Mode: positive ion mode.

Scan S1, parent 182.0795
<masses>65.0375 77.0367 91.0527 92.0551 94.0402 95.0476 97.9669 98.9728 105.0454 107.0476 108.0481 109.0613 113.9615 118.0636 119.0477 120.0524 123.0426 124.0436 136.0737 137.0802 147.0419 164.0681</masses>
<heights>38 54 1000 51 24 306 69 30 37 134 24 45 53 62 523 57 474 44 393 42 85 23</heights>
<label>"" "" "C7H7+ benzyl/tropylium" "" "" "C6H7O+ (*c1ccc(O)cc1)" "" "" "" "C7H7O+ hydroxybenzyl" "" "" "" "" "C8H7O+ (loss of CH5NO2)" "" "C7H7O2+ (loss of C2H5NO)" "" "" "" "" ""</label>
ID: Level 2: Tyrosine | C9H11NO3 | [M+H]+ | NC(Cc1ccc(O)cc1)C(=O)O. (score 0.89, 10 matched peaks). Elutes at 0.4 min.

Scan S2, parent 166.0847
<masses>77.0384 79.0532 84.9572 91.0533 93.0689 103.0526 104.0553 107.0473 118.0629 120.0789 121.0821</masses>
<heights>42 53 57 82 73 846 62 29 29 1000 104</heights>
<label>"" "C6H7+ (*c1ccccc1)" "" "C7H7+ benzyl/tropylium" "C7H9+ (*Cc1ccccc1)" "C8H7+ (loss of CH5NO2)" "" "" "" "" ""</label>
ID: [M+H]+ of Phenylalanine (C9H11NO2); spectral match. NC(Cc1ccccc1)C(=O)O. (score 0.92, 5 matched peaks). Elutes at 0.6 min.

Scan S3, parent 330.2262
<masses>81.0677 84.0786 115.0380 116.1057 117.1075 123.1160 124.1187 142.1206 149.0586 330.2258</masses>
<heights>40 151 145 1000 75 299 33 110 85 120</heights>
<label>"" "" "C5H7O3+" "C6H14NO+" "" "C9H15+" "" "" "C9H9O2+" "C17H32NO5+ (precursor)"</label>
ID: C17H32NO5+; most likely C17H31NO5 as [M+H]+. No structure assigned. Likely class: Fatty Acyls. (p = 0.95). Elutes at 3.0 min.
Structure candidates for C17H31NO5 [M+H]+, most likely first: 9% COCCN1C(C)(C)CC(OC(=O)CCCC(=O)O)CC1(C)C (in silico) | 6% COCCN1C(C)(C)CC(OC(=O)CCC(=O)OC)CC1(C)C (in silico) | 85% none of these

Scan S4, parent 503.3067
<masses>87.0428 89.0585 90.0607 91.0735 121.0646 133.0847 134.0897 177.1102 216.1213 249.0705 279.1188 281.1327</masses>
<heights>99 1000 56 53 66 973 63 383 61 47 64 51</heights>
<label>"C4H7O2+" "C4H9O2+ (*CCOCCO)" "" "" "" "C6H13O3+ (*CCOCCOCCO)" "" "" "" "" "" ""</label>
ID: Putatively undecaethylene glycol (C22H46O12, [M+H]+): OCCOCCOCCOCCOCCOCCOCCOCCOCCOCCOCCO. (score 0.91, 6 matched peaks). Elutes at 3.2 min.

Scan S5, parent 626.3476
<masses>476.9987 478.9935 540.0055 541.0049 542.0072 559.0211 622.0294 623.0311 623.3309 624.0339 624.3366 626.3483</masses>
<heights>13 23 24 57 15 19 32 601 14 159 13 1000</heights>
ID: Not annotated. Elutes at 4.0 min.

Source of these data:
Organism or sample type: Homo sapiens
Instrument: maXis
Treatment: after probiotic supplement
Method: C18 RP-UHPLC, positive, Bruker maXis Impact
Clinical group: pregnant
Material: rectal swab
Dataset: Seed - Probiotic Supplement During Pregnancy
